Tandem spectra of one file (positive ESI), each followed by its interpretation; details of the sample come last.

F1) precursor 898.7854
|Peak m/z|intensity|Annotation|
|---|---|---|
|135.1174|17||
|149.1329|14||
|163.1484|18||
|243.2107|26||
|245.2263|31||
|247.2416|15||
|261.2213|79|C18H29O+|
|263.2369|85|C18H31O+|
|265.2522|50|C18H33O+|
|289.2523|29||
|313.2737|17||
|317.2472|24||
|319.2630|24||
|337.2741|61|C21H37O3+|
|339.2897|94|C21H39O3+|
|525.4652|31||
|543.4734|16||
|549.4856|37||
|573.4858|34||
|575.5019|310|C37H67O4+|
|577.5173|68|C37H69O4+|
|597.4867|130|C39H65O4+|
|597.5784|17||
|599.5002|946||
|601.5152|1000||
|603.5307|567||
|615.5145|16||
|617.5138|22||
|625.5172|341|C41H69O4+|
|627.5329|72|C41H71O4+|
|769.6359|19||
|783.6562|16||
|863.7467|169|C57H99O5+ (H2O + NH3 lost)|
|881.7545|945||
|895.8984|82||
|898.7800|901|C57H104NO6+ (precursor)|
-> Formula only (level 4): ion C57H104NO6+; adduct uncertain. Eluted at 10.3 min.

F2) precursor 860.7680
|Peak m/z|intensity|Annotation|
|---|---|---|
|245.2270|8||
|263.2371|25||
|265.2534|12||
|299.2574|9||
|313.2747|11||
|337.2745|8||
|339.2896|23||
|537.4863|11||
|547.4718|8||
|549.4872|10||
|559.4717|8||
|561.4873|537|C36H65O4+|
|563.5029|675|C36H67O4+|
|565.5175|36|C36H69O4+|
|573.4875|85|C37H65O4+|
|575.5033|346|C37H67O4+|
|577.5194|50|C37H69O4+|
|587.5032|406|C38H67O4+|
|589.5190|113|C38H69O4+|
|591.5352|8||
|601.5186|479|C39H69O4+|
|603.5338|109|C39H71O4+|
|615.5349|11||
|825.7324|22||
|843.7412|129|C54H99O6+ (NH3 lost)|
|858.0043|20||
|860.7669|1000|C54H102NO6+ (precursor)|
-> Level 3: TG 51:3 | C54H98O6 | [M+NH4]+. Eluted at 10.4 min.

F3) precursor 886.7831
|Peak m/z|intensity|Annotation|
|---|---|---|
|261.2204|8||
|263.2373|11||
|264.2689|10||
|327.2884|7||
|337.2722|6||
|339.2884|9||
|563.5026|18|C36H67O4+|
|565.5120|7||
|573.4916|11||
|575.4995|22||
|577.5162|11||
|587.5040|165|C38H67O4+|
|589.5181|352|C38H69O4+|
|591.5331|89|C38H71O4+|
|599.5010|202|C39H67O4+|
|601.5160|133|C39H69O4+|
|603.5352|22|C39H71O4+|
|612.6098|8||
|613.5158|37|C40H69O4+|
|615.5316|10||
|627.5359|11||
|851.7440|16||
|868.8412|59||
|869.7585|120|C56H101O6+ (NH3 lost)|
|880.7452|18||
|883.9382|9||
|886.7831|1000|C56H104NO6+ (precursor)|
-> Lipid: TG 53:4 (C56H100O6, [M+NH4]+). Eluted at 10.4 min.

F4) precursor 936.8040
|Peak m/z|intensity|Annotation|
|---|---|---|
|80.0523|14||
|102.1276|9||
|199.1481|6||
|264.2668|7||
|327.2804|7||
|337.2840|6||
|339.2898|6||
|369.3524|8|C27H45+|
|575.4929|9||
|577.5212|11|C37H69O4+|
|589.5153|71||
|591.5319|162|C38H71O4+|
|598.4839|8|C38H64NO4+|
|603.5374|16|C39H71O4+|
|614.6134|13|C38H80NO4+|
|615.5277|24|C39H69NO4+•|
|615.5430|10||
|617.5500|20|C40H73O4+|
|623.4987|7||
|632.6354|13|C42H82NO2+|
|637.5189|43|C42H69O4+|
|639.5331|24|C42H71O4+|
|649.5170|48|C43H69O4+|
|649.5511|7||
|651.5325|13|C43H71O4+|
|663.5289|16||
|854.7284|185|C54H96NO6+ (C6H10 lost)|
|918.8460|50||
|919.7698|62||
|936.7977|1000|C60H106NO6+ (precursor)|
-> The ion is C60H106NO6+. Likely class: Glycerolipids. Eluted at 10.4 min.

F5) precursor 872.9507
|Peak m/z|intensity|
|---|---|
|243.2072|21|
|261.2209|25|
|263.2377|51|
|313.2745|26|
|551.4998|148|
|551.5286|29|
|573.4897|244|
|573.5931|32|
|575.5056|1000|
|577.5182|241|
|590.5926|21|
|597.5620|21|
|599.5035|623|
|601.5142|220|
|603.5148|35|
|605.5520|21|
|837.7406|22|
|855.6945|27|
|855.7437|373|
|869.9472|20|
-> Unknown. Eluted at 10.5 min.

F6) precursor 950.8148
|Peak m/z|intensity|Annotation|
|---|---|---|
|287.2390|7||
|295.2414|6||
|313.2534|20|C22H33O+|
|339.2893|16|C21H39O3+|
|341.3041|6||
|575.5027|10|C37H67O4+|
|577.5165|46|C37H69O4+|
|601.5132|8||
|603.5322|233|C39H71O4+|
|623.5046|7||
|625.5182|16|C41H69O4+|
|627.5295|24||
|629.5469|80||
|631.5636|10|C41H75O4+|
|649.5162|35|C43H69O4+|
|651.5321|127|C43H71O4+|
|653.5473|33|C43H73O4+|
|677.5491|40|C45H73O4+|
|915.7775|11|C61H103O5+ (H2O + NH3 lost)|
|933.7852|106||
|947.7545|9||
|950.8143|1000|C61H108NO6+ (precursor)|
-> The ion is C61H108NO6+. Likely class: Glycerolipids. Eluted at 10.5 min.

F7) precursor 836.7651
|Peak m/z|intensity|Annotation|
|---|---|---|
|239.2379|6||
|313.2746|7||
|523.4720|10||
|535.4709|19||
|537.4868|393|C34H65O4+|
|549.4868|100|C35H65O4+|
|551.5004|138||
|563.5023|553|C36H67O4+|
|565.5172|57|C36H69O4+|
|577.5172|296|C37H69O4+|
|579.5295|12||
|591.5305|56||
|819.7385|12||
|834.0742|8||
|834.1146|7||
|836.7665|1000|C52H102NO6+ (precursor)|
-> [M+NH4]+ of TG 49:1, C52H98O6 (rule-based lipid annotation). Eluted at 10.5 min.

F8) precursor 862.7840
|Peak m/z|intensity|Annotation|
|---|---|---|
|263.2357|8||
|265.2520|7||
|313.2728|7||
|339.2886|6||
|549.4865|17||
|551.5022|8||
|561.4845|44||
|563.5013|479|C36H67O4+|
|565.5168|218|C36H69O4+|
|575.5013|214|C37H67O4+|
|577.5168|230|C37H69O4+|
|589.5172|394|C38H69O4+|
|591.5325|56|C38H71O4+|
|603.5329|172|C39H71O4+|
|605.5478|18||
|617.5485|7||
|845.7541|23||
|860.0078|8||
|862.7808|1000|C54H104NO6+ (precursor)|
-> [M+NH4]+ of TG 51:2, C54H100O6 (rule-based lipid annotation). Sum composition; the individual chains are not resolved. Eluted at 10.6 min.

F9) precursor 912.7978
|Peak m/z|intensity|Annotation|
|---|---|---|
|80.0506|8||
|203.1767|8||
|262.2586|9||
|264.2663|58||
|269.2242|16||
|287.2358|14|C20H31O+|
|295.2368|6||
|327.2881|11||
|369.3555|7||
|544.5068|23||
|565.5140|45||
|577.5129|6||
|579.5201|7||
|589.5237|11||
|591.5316|156||
|593.5555|6||
|599.5015|31|C39H67O4+|
|601.5260|7||
|611.5043|19|C40H67O4+|
|611.8870|7||
|612.6082|12||
|613.5170|69|C40H69O4+|
|614.6144|45||
|615.5302|49||
|625.5118|53|C40H67NO4+•|
|627.5266|25||
|628.6019|15|C42H78NO2+|
|630.6157|62|C42H80NO2+|
|632.6292|323|C46H80+•|
|639.5261|20||
|811.6100|10||
|830.7276|37|C52H96NO6+ (C6H10 lost)|
|894.8597|108||
|895.7670|69||
|905.7485|16||
|912.7974|1000|C58H106NO6+ (precursor)|
-> C58H106NO6+; most likely C58H102O6 as [M+NH4]+. No structure assigned. Likely class: Glycerolipids. Eluted at 10.6 min.

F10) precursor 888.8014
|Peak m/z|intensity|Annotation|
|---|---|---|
|239.2384|5||
|247.2420|5||
|263.2361|10||
|264.2690|16|C18H34N+|
|265.2523|14|C18H33O+|
|313.2761|6||
|319.2612|6||
|327.2896|6||
|339.2879|10||
|563.5103|6||
|565.5253|10||
|575.5015|56|C37H67O4+|
|575.6506|8||
|577.5142|65||
|578.5285|7||
|578.8862|10||
|579.0913|6||
|579.2800|6||
|587.5031|32|C38H67O4+|
|589.5170|327|C38H69O4+|
|591.5319|273|C38H71O4+|
|593.5405|8||
|601.5172|257|C39H69O4+|
|603.5307|131||
|605.5486|9||
|614.6256|13|C42H80NO+|
|615.5325|67|C40H71O4+|
|617.5491|8||
|629.5569|7||
|841.7615|5||
|853.7614|6||
|870.8568|66||
|871.7713|34|C56H103O6+ (NH3 lost)|
|876.8029|7||
|885.9542|5||
|888.7968|1000|C56H106NO6+ (precursor)|
-> Lipid: TG 53:3 (C56H102O6, [M+NH4]+). Eluted at 10.6 min.

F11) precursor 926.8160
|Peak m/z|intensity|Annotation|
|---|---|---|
|203.1792|33|C15H23+|
|265.2532|6||
|269.2260|35|C20H29+|
|287.2366|62|C20H31O+|
|289.2522|7||
|313.2731|7||
|315.2683|7||
|339.2894|39|C21H39O3+|
|341.3051|31|C21H41O3+|
|577.5164|56|C37H69O4+|
|579.5316|14||
|601.5197|5||
|603.5339|101|C39H71O4+|
|605.5490|491|C39H73O4+|
|625.5176|182|C41H69O4+|
|627.5334|228|C41H71O4+|
|629.5475|17||
|653.5485|65|C43H73O4+|
|891.7742|14||
|908.8801|7||
|909.7869|161|C59H105O6+ (NH3 lost)|
|923.8344|15||
|926.8124|1000|C59H108NO6+ (precursor)|
-> Level 3: TG 56:5 | C59H104O6 | [M+NH4]+. Eluted at 10.6 min.

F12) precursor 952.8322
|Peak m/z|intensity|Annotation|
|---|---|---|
|297.2573|5||
|313.2528|10|C22H33O+|
|315.2675|10|C22H35O+|
|339.2871|10||
|341.2922|13||
|575.5043|6||
|577.5173|46|C37H69O4+|
|603.5301|104||
|605.5474|58|C39H73O4+|
|625.5188|16|C41H69O4+|
|629.5534|13|C41H73O4+|
|631.5637|22|C41H75O4+|
|651.5319|76|C43H71O4+|
|653.5479|160|C43H73O4+|
|655.5653|37|C43H75O4+|
|679.5627|49|C45H75O4+|
|917.7979|7|C61H105O5+ (H2O + NH3 lost)|
|935.8022|145|C61H107O6+ (NH3 lost)|
|952.8309|1000|C61H110NO6+ (precursor)|
-> Lipid: TG 58:6 (C61H106O6, [M+NH4]+). Only the total of carbons and double bonds is known. Eluted at 10.6 min.

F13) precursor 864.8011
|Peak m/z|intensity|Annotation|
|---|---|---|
|265.2515|5||
|551.5020|31|C35H67O4+|
|563.5024|101|C36H67O4+|
|565.5173|380|C36H69O4+|
|577.5182|318|C37H69O4+|
|579.5336|40|C37H71O4+|
|591.5338|396|C38H71O4+|
|593.5469|9||
|605.5502|61|C39H73O4+|
|847.7751|8||
|862.0119|6||
|864.8002|1000|C54H106NO6+ (precursor)|
-> [M+NH4]+ of TG 51:1, C54H102O6 (rule-based lipid annotation). Eluted at 10.8 min.

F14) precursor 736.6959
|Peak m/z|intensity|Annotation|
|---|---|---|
|88.0789|108||
|88.1128|1000|C5H14N+|
|116.1487|26||
|140.1273|38||
|179.0042|244||
|194.9944|169||
|205.1863|45||
|367.3143|106||
|369.3502|690|C27H45+|
|370.3650|15||
|384.9805|16||
|431.2821|400||
|449.2828|143||
|449.3114|50||
|611.2582|69||
|701.5350|95||
|701.5799|957||
|701.7593|42||
|703.5494|21||
|718.6072|74||
|719.5866|670||
|719.6116|160||
|736.6927|877|C50H90NO2+ (precursor)|
-> Precursor ion composition C50H90NO2+; no structure assigned. Eluted at 10.8 min.

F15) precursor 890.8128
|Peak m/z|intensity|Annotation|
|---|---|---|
|265.2552|5||
|339.2918|5||
|549.4803|7||
|563.5026|5||
|575.5043|14||
|577.5170|122|C37H69O4+|
|579.5336|6||
|589.5179|76|C38H69O4+|
|591.5325|400|C38H71O4+|
|593.5488|51|C38H73O4+|
|603.5300|182||
|605.5501|36|C39H73O4+|
|617.5484|144|C40H73O4+|
|634.6511|5||
|873.8005|12||
|887.9547|6||
|890.8140|1000|C56H108NO6+ (precursor)|
-> [M+NH4]+ of TG 53:2, C56H104O6 (rule-based lipid annotation). Eluted at 10.8 min.

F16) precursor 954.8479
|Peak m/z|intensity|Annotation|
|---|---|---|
|203.1789|8|C15H23+|
|269.2261|8|C20H29+|
|287.2365|12|C20H31O+|
|315.2677|11|C22H35O+|
|339.2868|5||
|341.3055|10|C21H41O3+|
|367.3165|6||
|579.5293|8||
|597.4861|8|C39H65O4+|
|599.5032|9|C39H67O4+|
|603.5323|5|C39H71O4+|
|605.5483|67|C39H73O4+|
|607.5620|16||
|625.5190|13|C41H69O4+|
|627.5325|27|C41H71O4+|
|629.5499|6|C41H73O4+|
|631.5656|19|C41H75O4+|
|633.5789|115|C41H77O4+|
|653.5475|120|C43H73O4+|
|655.5638|76|C43H75O4+|
|657.5784|21|C43H77O4+|
|659.5967|11|C43H79O4+|
|681.5805|18|C45H77O4+|
|919.7994|6||
|937.8196|102|C61H109O6+ (NH3 lost)|
|951.7591|7||
|954.8449|1000|C61H112NO6+ (precursor)|
-> [M+NH4]+ of TG 58:5, C61H108O6 (rule-based lipid annotation). Eluted at 10.8 min.

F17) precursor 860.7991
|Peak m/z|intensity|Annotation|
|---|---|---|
|337.2744|6||
|339.2841|6||
|537.5222|36||
|537.5395|6||
|559.4924|6||
|559.5181|6||
|561.5229|247|C37H69O3+|
|563.5383|483|C37H71O3+|
|565.0310|6||
|565.5551|43||
|565.5881|10||
|573.4875|19||
|575.4984|54||
|575.5175|30||
|577.5356|6||
|587.5378|355|C39H71O3+|
|587.5790|6||
|589.5189|11||
|589.5568|61||
|601.5142|75||
|603.5307|36||
|615.5770|6||
|759.5507|5||
|759.5784|22||
|825.7812|7||
|843.7227|9||
|843.7451|14||
|843.7798|134||
|843.8559|5||
|843.8887|5||
|857.7765|7||
|860.7997|1000|C55H106NO5+ (precursor)|
-> C55H102O5, [M+NH4]+: TG O-52:3 or an isomer (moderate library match). Eluted at 10.9 min.

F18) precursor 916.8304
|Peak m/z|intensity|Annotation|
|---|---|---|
|264.2684|20|C18H34N+|
|339.2864|5||
|575.4977|39||
|577.5140|9||
|591.5374|9||
|593.5510|11|C38H73O4+|
|601.5148|20||
|603.5311|151||
|605.5432|18||
|614.6180|22||
|615.5361|43|C40H71O4+|
|617.5475|253|C40H73O4+|
|619.5656|79|C40H75O4+|
|621.5826|7||
|629.5457|21||
|632.6226|7||
|634.6490|14|C42H84NO2+|
|643.5629|42|C42H75O4+|
|645.5820|10|C42H77O4+|
|881.7750|5||
|898.8878|145||
|899.7724|5||
|899.8041|21|C58H107O6+ (NH3 lost)|
|913.8707|6||
|916.8298|1000|C58H110NO6+ (precursor)|
-> Level 3: TG 55:3 | C58H106O6 | [M+NH4]+. Eluted at 10.9 min.

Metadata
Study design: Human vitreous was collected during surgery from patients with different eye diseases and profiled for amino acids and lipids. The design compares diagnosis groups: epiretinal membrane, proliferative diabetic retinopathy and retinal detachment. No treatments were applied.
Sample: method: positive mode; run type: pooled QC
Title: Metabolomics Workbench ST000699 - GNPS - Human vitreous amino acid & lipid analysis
